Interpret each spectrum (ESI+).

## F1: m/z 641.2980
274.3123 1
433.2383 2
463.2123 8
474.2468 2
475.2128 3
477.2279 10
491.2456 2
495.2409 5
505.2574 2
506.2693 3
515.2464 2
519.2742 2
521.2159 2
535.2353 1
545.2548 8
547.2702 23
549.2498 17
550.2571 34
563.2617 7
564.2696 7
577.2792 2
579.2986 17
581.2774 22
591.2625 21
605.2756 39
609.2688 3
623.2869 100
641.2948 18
C36H41N4O7+; most likely C36H40N4O7 as [M+H]+. No structure assigned. Class: Tetrapyrroles and derivatives. Confidence 0.94. It comes off at 5.4 min.
Assigned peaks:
- 549.2498 C33H33N4O4+ loss of C3H8O3
- 564.2696 C31H38N3O7+ loss of C5H3N
- 579.2986 C35H39N4O4+ loss of CH2O3
- 581.2774 C34H37N4O5+ loss of C2H4O2
- 591.2625 C35H35N4O5+ loss of CH6O2
- 605.2756 C36H37N4O5+ loss of 2 H2O
- 623.2869 C36H39N4O6+ loss of H2O
- 641.2948 C36H41N4O7+ (precursor)

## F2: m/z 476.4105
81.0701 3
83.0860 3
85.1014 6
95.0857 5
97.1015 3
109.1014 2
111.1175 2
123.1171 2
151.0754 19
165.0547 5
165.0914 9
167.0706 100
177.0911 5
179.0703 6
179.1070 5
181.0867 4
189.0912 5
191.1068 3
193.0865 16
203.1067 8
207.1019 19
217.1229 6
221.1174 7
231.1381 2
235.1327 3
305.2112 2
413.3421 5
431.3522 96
Formula only (level 4): C30H53NO3, [M+H]+. It comes off at 6.5 min.
Assigned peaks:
- 85.1014 C6H13+
- 95.0857 C7H11+
- 151.0754 C9H11O2+
- 165.0547 C9H9O3+
- 165.0914 C10H13O2+
- 167.0706 C9H11O3+
- 177.0911 C11H13O2+
- 179.0703 C10H11O3+
- 179.1070 C11H15O2+
- 181.0867 C10H13O3+
- 189.0912 C12H13O2+
- 193.0865 C11H13O3+
- 203.1067 C13H15O2+
- 207.1019 C12H15O3+
- 217.1229 C14H17O2+
- 221.1174 C13H17O3+
- 413.3421 C28H45O2+ loss of C2H9NO
- 431.3522 C28H47O3+ loss of C2H7N

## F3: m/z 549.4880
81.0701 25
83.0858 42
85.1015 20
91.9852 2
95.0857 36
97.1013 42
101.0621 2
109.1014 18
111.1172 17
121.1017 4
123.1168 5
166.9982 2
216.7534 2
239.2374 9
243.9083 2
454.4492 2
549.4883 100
Ion formula C35H65O4+; adduct and structure open. Confidence 0.99. It comes off at 7.7 min.
Assigned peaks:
- 81.0701 C6H9+
- 83.0858 C6H11+
- 85.1015 C6H13+
- 95.0857 C7H11+
- 97.1013 C7H13+
- 109.1014 C8H13+
- 111.1172 C8H15+
- 121.1017 C9H13+
- 123.1168 C9H15+
- 239.2374 C16H31O+
- 549.4883 C35H65O4+ (precursor)

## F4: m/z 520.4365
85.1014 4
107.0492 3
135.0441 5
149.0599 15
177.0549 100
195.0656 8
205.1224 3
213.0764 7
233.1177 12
C32H58NO4+; most likely C32H54O4 as [M+NH4]+. No structure assigned. Confidence 0.93. It comes off at 6.9 min.
Assigned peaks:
- 135.0441 C8H7O2+
- 149.0599 C9H9O2+
- 177.0549 C10H9O3+
- 195.0656 C10H11O4+
- 233.1177 C14H17O3+

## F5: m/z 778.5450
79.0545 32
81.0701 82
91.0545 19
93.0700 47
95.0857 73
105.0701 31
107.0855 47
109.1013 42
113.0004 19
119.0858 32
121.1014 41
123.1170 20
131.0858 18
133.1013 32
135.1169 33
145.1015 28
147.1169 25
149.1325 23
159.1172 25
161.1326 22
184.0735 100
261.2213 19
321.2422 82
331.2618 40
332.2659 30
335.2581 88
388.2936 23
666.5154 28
Formula only (level 4): ion C44H76NO10+; adduct uncertain. It comes off at 6.0 min.
Assigned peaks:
- 79.0545 C6H7+
- 81.0701 C6H9+
- 91.0545 C7H7+
- 93.0700 C7H9+
- 95.0857 C7H11+
- 105.0701 C8H9+
- 107.0855 C8H11+
- 109.1013 C8H13+
- 119.0858 C9H11+
- 121.1014 C9H13+
- 123.1170 C9H15+
- 131.0858 C10H11+
- 133.1013 C10H13+
- 135.1169 C10H15+
- 145.1015 C11H13+
- 147.1169 C11H15+
- 149.1325 C11H17+
- 159.1172 C12H15+
- 161.1326 C12H17+
- 184.0735 C9H12O4+•
- 261.2213 C18H29O+
- 321.2422 C20H33O3+
- 335.2581 C21H35O3+

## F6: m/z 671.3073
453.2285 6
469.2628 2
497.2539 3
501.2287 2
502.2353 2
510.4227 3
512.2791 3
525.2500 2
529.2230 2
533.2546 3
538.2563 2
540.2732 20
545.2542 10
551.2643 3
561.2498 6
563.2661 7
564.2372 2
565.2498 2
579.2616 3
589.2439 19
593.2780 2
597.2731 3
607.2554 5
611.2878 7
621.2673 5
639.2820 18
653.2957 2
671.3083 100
C37H43N4O8+; most likely C37H42N4O8 as [M+H]+. No structure assigned. Class: Tetrapyrroles and derivatives. Confidence 0.95. It comes off at 5.5 min.
Assigned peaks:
- 469.2628 C34H33N2+
- 501.2287 C31H33O6+
- 502.2353 C29H32N3O5+
- 512.2791 C33H38NO4+
- 525.2500 C31H33N4O4+
- 529.2230 C32H33O7+
- 538.2563 C29H36N3O7+
- 579.2616 C34H35N4O5+ loss of C3H8O3
- 589.2439 C35H33N4O5+ loss of C2H10O3
- 607.2554 C35H35N4O6+ loss of C2H8O2
- 611.2878 C35H39N4O6+ loss of C2H4O2
- 639.2820 C36H39N4O7+ loss of CH4O
- 653.2957 C37H41N4O7+ loss of H2O
- 671.3083 C37H43N4O8+ (precursor)
Chance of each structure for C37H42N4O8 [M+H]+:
- CCC1c2cc3[nH]c(c(C(=O)C(=O)OC)c4nc(cc5[nH]c(cc(n2)C1C)c(C(C)=O)c5C)C(C)C4CCC(=O)OC)c(C(=O)OC)c3C (10%)
- other (90%)

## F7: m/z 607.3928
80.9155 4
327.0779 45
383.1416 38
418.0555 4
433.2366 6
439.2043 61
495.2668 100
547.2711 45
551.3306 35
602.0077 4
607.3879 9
C38H56O4P+; most likely C38H55O4P as [M+H]+. No structure assigned. Class: Organic phosphoric acids and derivatives. Confidence 0.94. It comes off at 6.7 min.
Assigned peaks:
- 327.0779 C18H16O4P+
- 383.1416 C22H24O4P+
- 439.2043 C26H32O4P+
- 495.2668 C30H40O4P+
- 551.3306 C34H48O4P+ loss of C4H8
- 607.3879 C38H56O4P+ (precursor)
Chance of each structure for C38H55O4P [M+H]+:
- CC(C)(C)c1ccc(OP(=O)(Oc2ccc(C(C)(C)C)cc2C(C)(C)C)Oc2ccc(C(C)(C)C)cc2C(C)(C)C)cc1 (in silico) (15%)
- (2-tert-butylphenyl) bis(2,4-ditert-butylphenyl) phosphate, CC(C)(C)c1ccc(OP(=O)(Oc2ccccc2C(C)(C)C)Oc2ccc(C(C)(C)C)cc2C(C)(C)C)c(C(C)(C)C)c1 (14%)
- other (71%)

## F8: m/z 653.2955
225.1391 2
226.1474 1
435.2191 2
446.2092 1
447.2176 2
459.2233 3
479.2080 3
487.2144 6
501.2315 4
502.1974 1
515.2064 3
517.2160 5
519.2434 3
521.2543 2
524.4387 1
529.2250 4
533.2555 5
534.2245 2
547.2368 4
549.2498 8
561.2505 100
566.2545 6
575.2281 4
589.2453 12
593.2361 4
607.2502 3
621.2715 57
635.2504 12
C37H41N4O7+; most likely C37H40N4O7 as [M+H]+. No structure assigned. Confidence 0.98. It comes off at 5.6 min.
Assigned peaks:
- 487.2144 C31H27N4O2+
- 549.2498 C33H33N4O4+
- 561.2505 C34H33N4O4+ loss of C3H8O3
- 566.2545 C35H36NO6+ loss of C2H5N3O
- 589.2453 C35H33N4O5+ loss of C2H8O2
- 621.2715 C36H37N4O6+ loss of CH4O
Chance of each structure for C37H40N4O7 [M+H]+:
- C=Cc1c2[nH]c(c1C)C=C1N=C(C(=C(O)C(=O)OC)C3=NC(=CC4=NC(=C2)C(C)=C4CC)C(C)=C3C(=O)OC)C(CCC(=O)OC)C1C (20%)
- C=Cc1c(C)c2cc3nc(c4c5nc(cc6[nH]c(cc1[nH]2)c(C)c6CC)C(C)=C5C(=O)OC4(OC)C(=O)OC)C(CCC(=O)OC)C3C (12%)
- C=CC1=C(C)C2=NC1=Cc1[nH]c(c(CC)c1C)C=C1N=C(C(C(=O)OC)=C1C)C(C(=O)OC)=C1N=C(C2=CO)C(C)C1CCC(=O)OC (8%)
- C=CC1=C(C)C2=NC1=CC1=NC(=C(CC)C1=CO)C=C1N=C(C(CC(=O)OC)=C3NC(=C2)C(C)C3CCC(=O)OC)C(C(=O)OC)=C1C (8%)
- other (52%)

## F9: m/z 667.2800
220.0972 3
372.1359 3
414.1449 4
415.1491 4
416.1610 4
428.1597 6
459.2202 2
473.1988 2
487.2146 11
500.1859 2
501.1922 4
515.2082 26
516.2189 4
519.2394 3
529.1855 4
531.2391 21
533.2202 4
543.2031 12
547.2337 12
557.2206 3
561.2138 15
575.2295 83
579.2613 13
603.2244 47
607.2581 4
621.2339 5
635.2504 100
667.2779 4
C37H39N4O8+; most likely C37H38N4O8 as [M+H]+. No structure assigned. Class: Tetrapyrroles and derivatives. Confidence 0.97. It comes off at 5.6 min.
Assigned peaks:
- 416.1610 C24H22N3O4+
- 428.1597 C25H22N3O4+
- 487.2146 C31H27N4O2+
- 516.2189 C34H30NO4+
- 529.1855 C31H29O8+
- 543.2031 C32H31O8+
- 561.2138 C33H29N4O5+
- 575.2295 C34H31N4O5+ loss of C3H8O3
- 579.2613 C34H35N4O5+ loss of C3H4O3
- 603.2244 C35H31N4O6+ loss of C2H8O2
- 607.2581 C35H35N4O6+ loss of C2H4O2
- 621.2339 C35H33N4O7+ loss of C2H6O
- 635.2504 C36H35N4O7+ loss of CH4O
- 667.2779 C37H39N4O8+ (precursor)

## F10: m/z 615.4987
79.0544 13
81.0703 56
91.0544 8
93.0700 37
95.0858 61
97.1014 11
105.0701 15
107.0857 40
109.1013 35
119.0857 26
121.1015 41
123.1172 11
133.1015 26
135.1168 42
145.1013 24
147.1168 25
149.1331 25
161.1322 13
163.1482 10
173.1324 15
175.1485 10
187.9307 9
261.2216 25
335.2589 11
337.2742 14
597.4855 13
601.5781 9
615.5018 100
Ion formula C39H67O5+; adduct and structure open. Confidence 0.99. It comes off at 6.3 min.
Assigned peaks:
- 79.0544 C6H7+
- 81.0703 C6H9+
- 91.0544 C7H7+
- 93.0700 C7H9+
- 95.0858 C7H11+
- 97.1014 C7H13+
- 105.0701 C8H9+
- 107.0857 C8H11+
- 109.1013 C8H13+
- 119.0857 C9H11+
- 121.1015 C9H13+
- 123.1172 C9H15+
- 133.1015 C10H13+
- 135.1168 C10H15+
- 145.1013 C11H13+
- 147.1168 C11H15+
- 149.1331 C11H17+
- 161.1322 C12H17+
- 163.1482 C12H19+
- 173.1324 C13H17+
- 175.1485 C13H19+
- 261.2216 C18H29O+
- 335.2589 C21H35O3+
- 337.2742 C21H37O3+
- 615.5018 C39H67O5+ (precursor)

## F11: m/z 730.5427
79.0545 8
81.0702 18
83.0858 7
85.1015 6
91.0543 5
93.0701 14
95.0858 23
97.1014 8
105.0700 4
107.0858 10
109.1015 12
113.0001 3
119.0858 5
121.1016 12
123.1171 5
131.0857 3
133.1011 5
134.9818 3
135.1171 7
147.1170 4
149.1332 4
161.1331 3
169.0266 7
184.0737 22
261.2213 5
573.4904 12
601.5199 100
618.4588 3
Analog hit: PE 36:3 | [M+H]+ | delta -12.0000 | -C. (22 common, 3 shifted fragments) So [M+H]+ of C40H76NO8P. The link is tentative. It comes off at 7.7 min.
Assigned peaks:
- 79.0545 C6H7+
- 81.0702 C6H9+
- 83.0858 C6H11+
- 85.1015 C6H13+
- 91.0543 C7H7+
- 93.0701 C7H9+
- 95.0858 C7H11+
- 97.1014 C7H13+
- 105.0700 C8H9+
- 107.0858 C8H11+
- 109.1015 C8H13+
- 113.0001 CH6O4P+
- 119.0858 C9H11+
- 121.1016 C9H13+
- 123.1171 C9H15+
- 131.0857 C10H11+
- 133.1011 C10H13+
- 135.1171 C10H15+
- 147.1170 C11H15+
- 149.1332 C11H17+
- 161.1331 C12H17+
- 184.0737 C5H15NO4P+
- 261.2213 C18H29O+
- 601.5199 C39H69O4+

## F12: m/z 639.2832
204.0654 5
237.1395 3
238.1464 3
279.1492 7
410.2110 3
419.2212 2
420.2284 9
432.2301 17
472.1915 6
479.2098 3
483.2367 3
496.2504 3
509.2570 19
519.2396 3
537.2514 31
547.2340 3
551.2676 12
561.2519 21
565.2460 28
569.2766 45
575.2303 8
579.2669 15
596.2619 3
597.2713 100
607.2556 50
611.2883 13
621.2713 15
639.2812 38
Ion formula C36H39N4O7+; adduct and structure open. Confidence 0.94. It comes off at 5.5 min.
Assigned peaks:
- 204.0654 C11H10NO3+
- 279.1492 C18H19N2O+
- 420.2284 C25H30N3O3+
- 472.1915 C32H26NO3+
- 537.2514 C32H33N4O4+
- 565.2460 C33H33N4O5+ loss of C3H6O2
- 569.2766 C33H37N4O5+ loss of C3H2O2
- 575.2303 C34H31N4O5+ loss of C2H8O2
- 597.2713 C34H37N4O6+ loss of C2H2O
- 607.2556 C35H35N4O6+ loss of CH4O
- 611.2883 C35H39N4O6+ loss of CO
- 621.2713 C36H37N4O6+ loss of H2O
- 639.2812 C36H39N4O7+ (precursor)

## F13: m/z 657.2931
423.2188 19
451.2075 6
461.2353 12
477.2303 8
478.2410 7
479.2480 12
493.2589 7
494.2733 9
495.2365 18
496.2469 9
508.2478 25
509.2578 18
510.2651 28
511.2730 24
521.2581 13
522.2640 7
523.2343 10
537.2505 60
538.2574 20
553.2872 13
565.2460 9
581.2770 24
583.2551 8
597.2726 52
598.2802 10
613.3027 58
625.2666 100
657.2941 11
C36H41N4O8+; most likely C36H40N4O8 as [M+H]+. No structure assigned. Class: Tetrapyrroles and derivatives. Confidence 0.93. It comes off at 5.7 min.
Assigned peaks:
- 461.2353 C30H29N4O+
- 479.2480 C35H31N2+
- 508.2478 C33H34NO4+
- 509.2578 C33H35NO4+•
- 510.2651 C33H36NO4+
- 521.2581 C34H35NO4+•
- 522.2640 C34H36NO4+
- 565.2460 C33H33N4O5+ loss of C3H8O3
- 581.2770 C34H37N4O5+ loss of C2H4O3
- 583.2551 C33H35N4O6+ loss of C3H6O2
- 597.2726 C34H37N4O6+ loss of C2H4O2
- 613.3027 C35H41N4O6+ loss of CO2
- 625.2666 C35H37N4O7+ loss of CH4O
- 657.2941 C36H41N4O8+ (precursor)

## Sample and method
Sample origin: Cucumis melo (melon)
Acquired on: Q Exactive
Sample: material: leaves; treatment: co-inoculation Pseudomonas chlororaphis 1606 + Bacillus subtilis 3610; time: 5 days
Title: bacterized leaves
